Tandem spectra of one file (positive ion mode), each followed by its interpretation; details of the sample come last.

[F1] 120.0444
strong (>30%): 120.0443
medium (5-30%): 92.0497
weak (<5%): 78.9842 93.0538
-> Ion C7H6NO+, likely [M+H]+ of C7H5NO; structure open. It comes off at 128 s.
Ranked candidates for C7H5NO [M+H]+: Benzisoxazole, c1ccc2oncc2c1, p=28% | 2-Hydroxybenzonitrile, N#Cc1ccccc1O, p=7% | Anthranil, c1ccc2nocc2c1, p=6% | not listed, p=59%
Peaks: 92.0497 C6H6N+ (CO lost) | 120.0443 precursor

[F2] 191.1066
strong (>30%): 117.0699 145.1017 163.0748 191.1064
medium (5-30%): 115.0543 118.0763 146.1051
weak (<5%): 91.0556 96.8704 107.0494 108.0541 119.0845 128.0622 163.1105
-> Ion formula C12H15O2+; adduct and structure open. Possibly formed in the source. It comes off at 218 s.
Peaks: 107.0494 C7H7O+ (C5H8O lost) | 115.0543 C9H7+ (C3H8O2 lost) | 117.0699 C9H9+ (C3H6O2 lost) | 145.1017 C11H13+ (CH2O2 lost) | 163.0748 C10H11O2+ (C2H4 lost) | 191.1064 precursor

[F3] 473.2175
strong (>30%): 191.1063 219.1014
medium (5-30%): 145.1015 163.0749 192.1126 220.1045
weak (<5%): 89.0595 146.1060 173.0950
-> Ion formula C26H33O8+; adduct and structure open. Likely class: Phenylpropanoic acids. It comes off at 218 s.
Peaks: 145.1015 C11H13+ | 163.0749 C10H11O2+ | 191.1063 C12H15O2+ | 219.1014 C13H15O3+

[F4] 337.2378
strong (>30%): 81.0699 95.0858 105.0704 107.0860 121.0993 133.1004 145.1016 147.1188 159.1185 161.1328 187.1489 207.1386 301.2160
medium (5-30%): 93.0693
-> Ion formula C20H33O4+; adduct and structure open. It comes off at 239 s.
Peaks: 81.0699 C6H9+ | 93.0693 C7H9+ | 95.0858 C7H11+ | 105.0704 C8H9+ | 107.0860 C8H11+ | 133.1004 C10H13+ | 145.1016 C11H13+ (C9H20O4 lost) | 161.1328 C12H17+ (C8H16O4 lost) | 187.1489 C14H19+ (C6H14O4 lost) | 207.1386 C13H19O2+ (C7H14O2 lost) | 301.2160 C20H29O2+ (2 H2O lost)

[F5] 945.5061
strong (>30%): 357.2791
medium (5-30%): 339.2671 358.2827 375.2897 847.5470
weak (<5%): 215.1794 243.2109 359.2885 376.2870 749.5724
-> Ion formula C48H81O14S2+; adduct and structure open. Likely class: Steroids and steroid derivatives. It comes off at 262 s.
Ranked candidates for C24H40O7S [2M+H]+: Ursodeoxycholic acid 3-sulfate, CC(CCC(=O)O)C1CCC2C3C(O)CC4CC(OS(=O)(=O)O)CCC4(C)C3CCC12C, p=13% | CC(CCC(=O)O)C1CCC2C3CCC4CC(OS(=O)(=O)O)CCC4(C)C3CC(O)C12C, p=12% | deoxycholic acid 12-sulfate, CC(CCC(=O)O)C1CCC2C3CCC4CC(O)CCC4(C)C3CC(OS(=O)(=O)O)C12C, p=6% | Chenodeoxycholic acid sulfate, CC(CCC(=O)O)C1CCC2C3C(OS(=O)(=O)O)CC4CC(O)CCC4(C)C3CCC12C, p=4% | not listed, p=65%
Peaks: 243.2109 C18H27+ | 357.2791 C24H37O2+ | 375.2897 C24H39O3+

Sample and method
Organism or sample type: Homo sapiens
MS platform: maXis impact HD
Study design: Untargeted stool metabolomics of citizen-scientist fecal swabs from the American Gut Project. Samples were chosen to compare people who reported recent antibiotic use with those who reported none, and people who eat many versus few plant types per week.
Material: stool (fecal swab)
Extract: 90% ethanol-water
Method: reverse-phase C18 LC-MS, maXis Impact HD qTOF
Title: American Gut Phase 1 - Metabolomics
